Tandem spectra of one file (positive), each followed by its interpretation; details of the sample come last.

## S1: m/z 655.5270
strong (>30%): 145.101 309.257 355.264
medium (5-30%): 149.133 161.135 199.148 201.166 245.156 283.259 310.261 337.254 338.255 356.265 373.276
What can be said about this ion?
Ion C42H71O5+, likely [M+H]+ of C42H70O5; structure open. Likely class: Steroids and steroid derivatives. RT = 540 s.
Peak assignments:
  373.276 C24H37O3+
  355.264 C24H35O2+
  337.254 C24H33O+
  309.257 C23H33+
  199.148 C15H19+
  149.133 C11H17+
  145.101 C11H13+
Structure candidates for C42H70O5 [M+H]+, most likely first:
  12-keto lithocholic acid-oleic acid, CCCCCCCCC=CCCCCCCCC(=O)OC1CCC2(C)C(CCC3C2CC(=O)C2(C)C(C(C)CCC(=O)O)CCC32)C1 (in silico), p=19%
  not listed, p=81%

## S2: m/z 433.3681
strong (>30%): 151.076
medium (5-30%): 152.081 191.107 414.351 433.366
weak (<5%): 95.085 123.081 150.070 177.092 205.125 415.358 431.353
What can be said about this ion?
Ion C28H49O3+, likely [M+H]+ of C28H48O3; structure open. Likely class: Prenol lipids. RT = 412 s.
Peak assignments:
  433.366 C28H49O3+ precursor
  191.107 C12H15O2+
  177.092 C11H13O2+
  151.076 C9H11O2+
Structure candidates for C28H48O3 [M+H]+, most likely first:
  13'-Hydroxy-gamma-tocopherol, Cc1c(O)cc2c(c1C)OC(C)(CCCC(C)CCCC(C)CCCC(C)CO)CC2, p=30%
  Cc1cc(O)c(C)c2c1OC(C)(CCCC(C)CCCC(C)CCCC(C)CO)CC2 (in silico), p=4%
  not listed, p=66%

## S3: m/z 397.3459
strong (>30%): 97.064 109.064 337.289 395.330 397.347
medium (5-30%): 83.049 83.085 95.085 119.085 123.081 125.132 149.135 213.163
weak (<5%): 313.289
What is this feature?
Ion C28H45O+, likely [M+H]+ of C28H44O; structure open. Likely class: Steroids and steroid derivatives. RT = 503 s.
Peak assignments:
  397.347 C28H45O+ precursor
  337.289 C25H37+
  313.289 C23H37+
  213.163 C16H21+
  125.132 C9H17+
  123.081 C8H11O+
  119.085 C9H11+
  97.064 C6H9O+
  83.085 C6H11+
  83.049 C5H7O+
Structure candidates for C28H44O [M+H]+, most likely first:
  CC(C)C(C)C=CC(C)C1CCC2C3CCC4=CC(=O)CCC4(C)C3CCC12C, p=11%
  not listed, p=89%

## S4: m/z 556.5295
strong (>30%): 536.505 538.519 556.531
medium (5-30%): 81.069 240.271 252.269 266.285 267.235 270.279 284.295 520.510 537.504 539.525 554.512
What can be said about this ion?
Ion C34H70NO4+, likely [M+H]+ of C34H69NO4; structure open. RT = 494 s.
Peak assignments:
  556.531 C34H70NO4+ precursor
  538.519 C34H68NO3+
  520.510 C34H66NO2+
  284.295 C18H38NO+
  270.279 C17H36NO+
  266.285 C18H36N+
  252.269 C17H34N+
  240.271 C16H34N+

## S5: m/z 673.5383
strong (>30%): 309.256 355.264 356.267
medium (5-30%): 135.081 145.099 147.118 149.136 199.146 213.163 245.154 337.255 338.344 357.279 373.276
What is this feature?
Ion C42H73O6+, likely [M+H]+ of C42H72O6; structure open. Likely class: Steroids and steroid derivatives. RT = 445 s.
Peak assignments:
  373.276 C24H37O3+
  357.279 C24H37O2+
  355.264 C24H35O2+
  337.255 C24H33O+
  245.154 C16H21O2+
  213.163 C16H21+
  147.118 C11H15+
  135.081 C9H11O+
Structure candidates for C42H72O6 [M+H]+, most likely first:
  CCCCCCC(O)CCCCCCCCCCC(=O)OC1CCC2(C)C(CCC3C2CC(=O)C2(C)C(C(C)CCC(=O)O)CCC32)C1 (in silico), p=9%
  CCCCCCCCC=CCCCCCCCC(=O)OC1CCC2(C)C(C1)CC(O)C1C2CC(O)C2(C)C(C(C)CCC(=O)O)CCC12, p=7%
  not listed, p=84%

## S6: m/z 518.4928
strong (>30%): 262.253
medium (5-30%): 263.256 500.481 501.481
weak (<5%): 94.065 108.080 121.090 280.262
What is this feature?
Composition C34H64NO2+; not identified further. RT = 519 s.
Peak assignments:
  500.481 C34H62NO+
  262.253 C18H32N+
  108.080 C7H10N+

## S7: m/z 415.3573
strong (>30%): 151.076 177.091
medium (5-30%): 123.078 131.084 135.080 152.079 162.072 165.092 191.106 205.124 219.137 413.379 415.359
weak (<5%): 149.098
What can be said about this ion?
Composition C28H47O2+; not identified further. RT = 493 s.
Peak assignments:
  415.359 C28H47O2+ precursor
  205.124 C13H17O2+
  177.091 C11H13O2+
  165.092 C10H13O2+
  151.076 C9H11O2+
  135.080 C9H11O+
Structure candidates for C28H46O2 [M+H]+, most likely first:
  CC(C)=CCCC(C)CCCC(C)CCCC1(C)CCc2cc(O)c(C)c(C)c2O1, p=15%
  CC(C)=CCCC(C)CCCC(C)CCCC1(C)CCc2c(C)c(O)cc(C)c2O1, p=7%
  not listed, p=78%

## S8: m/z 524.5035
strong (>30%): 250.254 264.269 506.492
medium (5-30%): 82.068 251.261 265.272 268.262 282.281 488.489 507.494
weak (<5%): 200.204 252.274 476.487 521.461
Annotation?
[M+H]+ of Cer 33:1;O2, C33H65NO3 (rule-based lipid annotation). RT = 509 s.
Peak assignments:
  506.492 C33H64NO2+
  282.281 C18H36NO+
  264.269 C18H34N+
  250.254 C17H32N+

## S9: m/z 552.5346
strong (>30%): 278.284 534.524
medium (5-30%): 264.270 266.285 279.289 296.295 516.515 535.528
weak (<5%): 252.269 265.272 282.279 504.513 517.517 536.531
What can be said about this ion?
Ion C35H70NO3+, likely [M+H]+ of C35H69NO3; structure open. RT = 547 s.
Peak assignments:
  534.524 C35H68NO2+
  516.515 C35H66NO+
  296.295 C19H38NO+
  278.284 C19H36N+
  266.285 C18H36N+
  264.270 C18H34N+

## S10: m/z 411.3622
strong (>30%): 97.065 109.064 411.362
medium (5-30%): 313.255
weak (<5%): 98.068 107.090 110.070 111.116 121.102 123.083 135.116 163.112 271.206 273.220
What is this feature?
Ion C29H47O+, likely [M+H]+ of C29H46O; structure open. Likely class: Steroids and steroid derivatives. RT = 523 s.
Peak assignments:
  411.362 C29H47O+ precursor
  313.255 C22H33O+
  271.206 C19H27O+
  163.112 C11H15O+
  121.102 C9H13+
  109.064 C7H9O+
  97.065 C6H9O+
Structure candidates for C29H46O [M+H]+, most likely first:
  Stigmasta-4,22-dien-3-one, CCC(C=CC(C)C1CCC2C3CCC4=CC(=O)CCC4(C)C3CCC12C)C(C)C, p=21%
  C=C(CCC(C)C1CCC2C3CCC4=CC(=O)CCC4(C)C3CCC12C)C(C)CC, p=3%
  not listed, p=76%

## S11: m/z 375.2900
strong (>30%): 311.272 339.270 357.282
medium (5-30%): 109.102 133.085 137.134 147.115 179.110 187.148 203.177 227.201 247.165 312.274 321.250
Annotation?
Composition C24H39O3+; not identified further. Likely class: Steroids and steroid derivatives. RT = 709 s.
Peak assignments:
  357.282 C24H37O2+
  339.270 C24H35O+
  227.201 C14H27O2+
  187.148 C14H19+
  137.134 C10H17+
  109.102 C8H13+

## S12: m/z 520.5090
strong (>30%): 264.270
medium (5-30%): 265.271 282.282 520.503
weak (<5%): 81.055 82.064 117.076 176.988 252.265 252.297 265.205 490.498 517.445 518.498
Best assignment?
Composition C34H66NO2+; not identified further. Likely class: Sphingolipids. RT = 537 s.
Peak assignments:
  490.498 C33H64NO+
  282.282 C18H36NO+
  264.270 C18H34N+

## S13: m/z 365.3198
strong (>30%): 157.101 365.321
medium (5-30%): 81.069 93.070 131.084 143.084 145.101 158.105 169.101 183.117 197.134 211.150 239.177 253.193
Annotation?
Composition C27H41+; not identified further. Likely class: Steroids and steroid derivatives. RT = 522 s.
Peak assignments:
  365.321 C27H41+ precursor
  211.150 C16H19+
  197.134 C15H17+
  183.117 C14H15+
  169.101 C13H13+
  157.101 C12H13+
  145.101 C11H13+
  93.070 C7H9+
  81.069 C6H9+

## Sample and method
Species: Homo sapiens
MS platform: maXis
Sample: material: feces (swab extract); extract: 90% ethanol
Study: AMG 500 09202016
Repository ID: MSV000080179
